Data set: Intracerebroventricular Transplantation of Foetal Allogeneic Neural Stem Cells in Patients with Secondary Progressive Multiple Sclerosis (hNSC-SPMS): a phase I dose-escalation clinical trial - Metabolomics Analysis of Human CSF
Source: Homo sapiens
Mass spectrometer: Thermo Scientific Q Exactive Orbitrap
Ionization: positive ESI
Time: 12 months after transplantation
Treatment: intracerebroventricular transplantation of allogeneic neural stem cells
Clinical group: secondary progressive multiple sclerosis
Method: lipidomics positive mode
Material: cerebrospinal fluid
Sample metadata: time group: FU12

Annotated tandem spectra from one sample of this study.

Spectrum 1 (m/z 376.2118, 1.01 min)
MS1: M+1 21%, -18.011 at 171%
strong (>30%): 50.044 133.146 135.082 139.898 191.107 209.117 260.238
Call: Ion formula C21H30NO5+; adduct and structure open.
Peak assignments: 135.082: C9H11O+ | 191.107: C12H15O2+ loss of C9H15NO3 | 209.117: C12H17O3+ loss of C9H13NO2 | 260.238: C18H30N+ loss of C3O5

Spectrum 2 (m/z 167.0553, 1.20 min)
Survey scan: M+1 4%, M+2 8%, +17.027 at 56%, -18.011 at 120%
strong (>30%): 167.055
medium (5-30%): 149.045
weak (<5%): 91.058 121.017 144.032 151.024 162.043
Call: Ion formula C5H11O6+; adduct and structure open. Possibly formed in the source.
Peak assignments: 149.045: C5H9O5+ loss of H2O | 151.024: C4H7O6+ loss of CH4 | 167.055: C5H11O6+ precursor

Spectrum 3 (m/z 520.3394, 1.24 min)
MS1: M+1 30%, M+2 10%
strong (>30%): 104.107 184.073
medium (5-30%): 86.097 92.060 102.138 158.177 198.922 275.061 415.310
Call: [M+H]+ of LPC 18:2, C26H50NO7P (rule-based lipid annotation). The chain is known only by its carbons and double bonds.
Peak assignments: 86.097: C5H12N+ | 104.107: C5H14NO+ | 184.073: C9H12O4+• | 415.310: C26H41NO3+•
